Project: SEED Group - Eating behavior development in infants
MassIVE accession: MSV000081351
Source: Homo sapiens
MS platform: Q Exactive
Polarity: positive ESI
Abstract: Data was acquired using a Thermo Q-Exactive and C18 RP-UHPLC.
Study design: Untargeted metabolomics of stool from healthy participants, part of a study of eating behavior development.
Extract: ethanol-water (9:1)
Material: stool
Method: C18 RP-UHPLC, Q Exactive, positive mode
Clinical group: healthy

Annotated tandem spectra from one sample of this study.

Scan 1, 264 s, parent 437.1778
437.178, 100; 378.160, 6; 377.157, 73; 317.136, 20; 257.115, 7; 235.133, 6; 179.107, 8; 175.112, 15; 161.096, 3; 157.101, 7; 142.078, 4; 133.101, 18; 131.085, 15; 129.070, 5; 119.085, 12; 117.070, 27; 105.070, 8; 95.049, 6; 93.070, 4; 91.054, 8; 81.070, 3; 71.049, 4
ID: Likely formula C20H30O9 ([M+Na]+, ion C20H30NaO9+). Class: Carboxylic acids and derivatives. Estimated probability 0.98.
Assigned peaks: 71.049: C4H7O+; 81.070: C6H9+; 91.054: C7H7+; 93.070: C7H9+; 95.049: C6H7O+; 105.070: C8H9+; 117.070: C9H9+; 119.085: C9H11+; 129.070: C10H9+; 131.085: C10H11+; 157.101: C12H13+; 161.096: C11H13O+; 175.112: C12H15O+; 179.107: C11H15O2+; 235.133: C14H19O3+; 257.115: C14H18NaO3+; 317.136: C16H22NaO5+; 377.157: C18H26NaO7+; 437.178: C20H30NaO9+ precursor

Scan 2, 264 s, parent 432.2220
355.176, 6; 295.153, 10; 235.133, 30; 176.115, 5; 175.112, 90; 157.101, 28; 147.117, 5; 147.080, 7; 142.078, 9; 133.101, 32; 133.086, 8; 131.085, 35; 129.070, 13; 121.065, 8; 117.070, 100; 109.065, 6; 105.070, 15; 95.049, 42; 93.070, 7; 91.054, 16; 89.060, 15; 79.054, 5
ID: Likely formula C20H30O9 ([M+NH4]+, ion C20H34NO9+). Estimated probability 0.99.
Assigned peaks: 79.054: C6H7+; 89.060: C4H9O2+; 91.054: C7H7+; 93.070: C7H9+; 95.049: C6H7O+; 105.070: C8H9+; 109.065: C7H9O+; 117.070: C9H9+; 121.065: C8H9O+; 129.070: C10H9+; 131.085: C10H11+; 147.080: C10H11O+; 147.117: C11H15+; 157.101: C12H13+; 175.112: C12H15O+; 235.133: C14H19O3+; 295.153: C16H23O5+; 355.176: C18H27O7+

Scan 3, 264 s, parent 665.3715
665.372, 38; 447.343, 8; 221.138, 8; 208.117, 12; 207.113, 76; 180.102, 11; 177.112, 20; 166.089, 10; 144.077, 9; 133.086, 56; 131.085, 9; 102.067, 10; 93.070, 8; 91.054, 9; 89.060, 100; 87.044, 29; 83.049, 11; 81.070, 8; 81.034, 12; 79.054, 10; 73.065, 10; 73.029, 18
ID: Likely formula C30H58O14 ([M+Na]+, ion C30H58NaO14+). This ion alone may not settle the call. Estimated probability 0.92.
Assigned peaks: 73.029: C3H5O2+; 73.065: C4H9O+; 79.054: C6H7+; 81.034: C5H5O+; 81.070: C6H9+; 83.049: C5H7O+; 87.044: C4H7O2+; 89.060: C4H9O2+; 91.054: C7H7+; 93.070: C7H9+; 131.085: C10H11+; 177.112: C8H17O4+; 221.138: C10H21O5+; 447.343: C26H48NaO4+; 665.372: C30H58NaO14+ precursor
